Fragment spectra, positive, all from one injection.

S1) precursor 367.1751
215.1070 [507] (C14H15O2+ (loss of C5H12O5))
229.1226 [596] (C15H17O2+ (loss of C4H10O5))
257.1177 [625] (C16H17O3+ (loss of C3H10O4))
275.1277 [665] (C16H19O4+ (loss of C3H8O3))
289.1438 [999] (C17H21O4+ (loss of C2H6O3))
307.1529 [541]
317.1387 [759] (C18H21O5+ (loss of CH6O2))
335.1479 [724]
349.1644 [626] (C19H25O6+ (loss of H2O))
367.1733 [595] (C19H27O7+ precursor)
Interpretation: C19H27O7+; most likely C19H26O7 as [M+H]+. No structure assigned. Retention 16.1 min.

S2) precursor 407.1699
241.1226 [520] (C16H17O2+ (loss of C5H10O6))
269.1172 [608] (C17H17O3+ (loss of C4H10O5))
287.1277 [582] (C17H19O4+ (loss of C4H8O4))
301.1435 [566] (C18H21O4+ (loss of C3H6O4))
315.1226 [507] (C18H19O5+ (loss of C3H8O3))
329.1387 [779] (C19H21O5+ (loss of C2H6O3))
347.1485 [770] (C19H23O6+ (loss of C2H4O2))
357.1337 [508] (C20H21O6+ (loss of CH6O2))
375.1435 [781] (C20H23O7+ (loss of CH4O))
407.1693 [999] (C21H27O8+ precursor)
Interpretation: C21H27O8+; most likely C21H26O8 as [M+H]+. No structure assigned. Retention 16.1 min.

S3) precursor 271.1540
109.1013 [227] (C8H13+ (loss of C6H10O5))
151.0754 [222] (C9H11O2+ (loss of C5H12O3))
179.0704 [222]
179.1068 [435] (C11H15O2+ (loss of C3H8O3))
193.1225 [250] (C12H17O2+ (loss of C2H6O3))
195.1018 [999] (C11H15O3+ (loss of C3H8O2))
221.1174 [255] (C13H17O3+ (loss of CH6O2))
235.1332 [280] (C14H19O3+ (loss of 2 H2O))
239.1281 [354] (C13H19O4+ (loss of CH4O))
253.1439 [279] (C14H21O4+ (loss of H2O))
Interpretation: The ion is C14H23O5+. Retention 16.1 min.

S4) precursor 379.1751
241.1223 [461] (C16H17O2+ (loss of C4H10O5))
259.1329 [443] (C16H19O3+ (loss of C4H8O4))
273.1484 [416] (C17H21O3+ (loss of C3H6O4))
287.1281 [446] (C17H19O4+ (loss of C3H8O3))
301.1436 [675] (C18H21O4+ (loss of C2H6O3))
319.1537 [526] (C18H23O5+ (loss of C2H4O2))
333.1694 [398] (C19H25O5+ (loss of CH2O2))
347.1485 [643] (C19H23O6+ (loss of CH4O))
361.1648 [495] (C20H25O6+ (loss of H2O))
379.1740 [999] (C20H27O7+ precursor)
Interpretation: C20H27O7+; most likely C20H26O7 as [M+H]+. No structure assigned. Retention 16.1 min.

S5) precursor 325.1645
215.1070 [501] (C14H15O2+ (loss of C3H10O4))
219.1383 [473] (C14H19O2+ (loss of C3H6O4))
233.1176 [745] (C14H17O3+ (loss of C3H8O3))
247.1333 [758] (C15H19O3+ (loss of C2H6O3))
265.1093 [565]
265.1433 [530] (C15H21O4+ (loss of C2H4O2))
275.1279 [807] (C16H19O4+ (loss of CH6O2))
293.1382 [999] (C16H21O5+ (loss of CH4O))
307.1537 [614] (C17H23O5+ (loss of H2O))
325.1638 [531] (C17H25O6+ precursor)
Interpretation: C17H25O6+; most likely C17H24O6 as [M+H]+. No structure assigned. Retention 16.1 min.

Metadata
Listed for the study as a whole: Synechococcus, environmental samples
Instrument: Q Exactive HF
Preparation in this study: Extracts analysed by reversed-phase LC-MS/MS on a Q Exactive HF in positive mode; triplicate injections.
Method: positive mode LC-MS/MS, Q Exactive HF
Study: DOM Interlab-LCMS 2021 - Lab24
MassIVE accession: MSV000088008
